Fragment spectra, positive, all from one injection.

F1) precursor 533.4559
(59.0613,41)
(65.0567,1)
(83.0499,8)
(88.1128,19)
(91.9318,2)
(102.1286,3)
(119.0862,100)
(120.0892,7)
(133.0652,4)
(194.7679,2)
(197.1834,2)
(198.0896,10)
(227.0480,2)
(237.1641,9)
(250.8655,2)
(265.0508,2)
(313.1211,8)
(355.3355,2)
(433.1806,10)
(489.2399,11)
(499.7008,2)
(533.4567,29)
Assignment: C32H62NaO4+; most likely C32H62O4 as [M+Na]+. No structure assigned. Another ion of the same compound would help confirm this. Retention time: 203 s.

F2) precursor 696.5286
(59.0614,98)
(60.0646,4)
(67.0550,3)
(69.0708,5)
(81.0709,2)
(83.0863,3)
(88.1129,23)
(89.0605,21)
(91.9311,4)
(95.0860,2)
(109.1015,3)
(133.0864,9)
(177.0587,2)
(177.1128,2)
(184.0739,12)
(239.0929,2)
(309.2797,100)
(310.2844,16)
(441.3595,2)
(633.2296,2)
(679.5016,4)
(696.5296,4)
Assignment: Fragments: 309.2797 C20H37O2+, 89.0605 C4H9O2+. Composition C36H74NO11+; not identified further. Likely class: Fatty Acyls. Retention time: 312 s.

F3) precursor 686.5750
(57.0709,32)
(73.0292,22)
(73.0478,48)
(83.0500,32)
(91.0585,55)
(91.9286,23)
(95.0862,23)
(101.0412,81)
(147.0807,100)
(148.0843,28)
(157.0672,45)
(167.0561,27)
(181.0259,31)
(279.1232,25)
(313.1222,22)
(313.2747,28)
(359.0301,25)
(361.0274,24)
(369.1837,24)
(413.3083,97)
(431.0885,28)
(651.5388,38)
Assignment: Formula only (level 4): ion C43H76NO5+; adduct uncertain. Retention time: 319 s.

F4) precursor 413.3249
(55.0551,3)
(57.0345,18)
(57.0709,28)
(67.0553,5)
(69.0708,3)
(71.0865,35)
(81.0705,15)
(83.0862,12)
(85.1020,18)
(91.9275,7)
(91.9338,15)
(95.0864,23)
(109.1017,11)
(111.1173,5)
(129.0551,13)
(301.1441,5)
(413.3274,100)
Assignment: Main product ions: 71.0865 C5H11+, 57.0709 C4H9+. Composition C24H45O5+; not identified further. Retention time: 403 s.

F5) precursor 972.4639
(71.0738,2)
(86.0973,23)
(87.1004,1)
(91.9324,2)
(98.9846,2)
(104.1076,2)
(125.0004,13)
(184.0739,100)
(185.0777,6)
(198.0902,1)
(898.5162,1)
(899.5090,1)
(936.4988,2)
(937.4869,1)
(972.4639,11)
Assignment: Unknown. Retention time: 507 s.

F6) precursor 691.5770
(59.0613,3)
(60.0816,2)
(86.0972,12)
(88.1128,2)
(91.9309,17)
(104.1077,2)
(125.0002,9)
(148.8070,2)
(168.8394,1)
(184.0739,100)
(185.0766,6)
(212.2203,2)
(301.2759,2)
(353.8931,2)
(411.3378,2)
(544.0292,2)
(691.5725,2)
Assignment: SM 33:0;O2, C38H79N2O6P, [M+H]+; sphingomyelin by its class-specific fragments. Only the total of carbons and double bonds is known. Retention time: 728 s.

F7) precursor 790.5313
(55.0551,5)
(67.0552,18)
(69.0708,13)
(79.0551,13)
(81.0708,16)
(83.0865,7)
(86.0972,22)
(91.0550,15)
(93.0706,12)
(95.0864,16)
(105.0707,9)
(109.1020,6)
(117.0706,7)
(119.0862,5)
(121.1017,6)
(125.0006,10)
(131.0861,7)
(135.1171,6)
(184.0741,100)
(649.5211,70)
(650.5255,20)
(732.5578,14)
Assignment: Assigned ions: 86.0972 C5H12N+, 67.0552 C5H7+. C45H77NO8P+; most likely C45H76NO8P as [M+H]+. No structure assigned. Likely class: Glycerophospholipids. Retention time: 742 s.

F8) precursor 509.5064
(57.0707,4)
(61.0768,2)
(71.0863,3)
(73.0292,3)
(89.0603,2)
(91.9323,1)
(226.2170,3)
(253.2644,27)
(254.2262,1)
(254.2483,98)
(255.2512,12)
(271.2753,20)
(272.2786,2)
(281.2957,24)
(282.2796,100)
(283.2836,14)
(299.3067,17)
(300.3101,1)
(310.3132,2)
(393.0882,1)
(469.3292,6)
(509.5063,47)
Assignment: Peaks explained: 299.3067 C18H39N2O+, 282.2796 C18H36NO+, 281.2957 C18H37N2+, 271.2753 C16H35N2O+, 254.2483 C16H32NO+, 253.2644 C16H33N2+. C32H65N2O2+; most likely C32H64N2O2 as [M+H]+. No structure assigned. Likely class: Fatty Acyls. Retention time: 755 s.
Structure candidates for C32H64N2O2 [M+H]+, most likely first: N-[2-(tetradecanoylamino)ethyl]hexadecanamide, CCCCCCCCCCCCCCCC(=O)NCCNC(=O)CCCCCCCCCCCCC: 0.50; other: 0.50

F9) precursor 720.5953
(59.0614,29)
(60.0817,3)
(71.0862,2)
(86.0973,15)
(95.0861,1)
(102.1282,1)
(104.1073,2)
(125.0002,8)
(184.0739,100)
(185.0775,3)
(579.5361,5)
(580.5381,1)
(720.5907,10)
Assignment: Main product ions: 125.0002 C2H6O4P+, 86.0973 C5H12N+. C40H83NO7P+; most likely C40H82NO7P as [M+H]+. No structure assigned. Likely class: Glycerophospholipids. Retention time: 814 s.

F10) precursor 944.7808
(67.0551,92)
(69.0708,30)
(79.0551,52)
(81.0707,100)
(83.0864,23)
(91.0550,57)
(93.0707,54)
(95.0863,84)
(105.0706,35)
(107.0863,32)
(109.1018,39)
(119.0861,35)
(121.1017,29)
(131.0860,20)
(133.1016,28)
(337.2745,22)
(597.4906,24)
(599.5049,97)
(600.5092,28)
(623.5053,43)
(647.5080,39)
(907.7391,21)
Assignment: C61H102NO6+; most likely C61H98O6 as [M+NH4]+. No structure assigned. Retention time: 938 s.

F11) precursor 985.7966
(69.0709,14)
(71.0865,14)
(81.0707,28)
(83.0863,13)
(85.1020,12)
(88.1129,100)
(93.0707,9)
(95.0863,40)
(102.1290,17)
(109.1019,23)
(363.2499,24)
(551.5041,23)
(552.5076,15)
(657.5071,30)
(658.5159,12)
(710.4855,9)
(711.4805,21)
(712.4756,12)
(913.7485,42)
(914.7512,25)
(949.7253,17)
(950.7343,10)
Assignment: Composition C63H105N2O6+; not identified further. Another ion of the same compound would help confirm this. Retention time: 940 s.

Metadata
Organism or sample type: Homo sapiens
MS platform: Q-Exactive
Preparation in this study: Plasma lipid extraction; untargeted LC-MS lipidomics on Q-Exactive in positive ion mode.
Clinical group: normal control
Method: positive mode LC-MS, Q-Exactive
Material: plasma
Data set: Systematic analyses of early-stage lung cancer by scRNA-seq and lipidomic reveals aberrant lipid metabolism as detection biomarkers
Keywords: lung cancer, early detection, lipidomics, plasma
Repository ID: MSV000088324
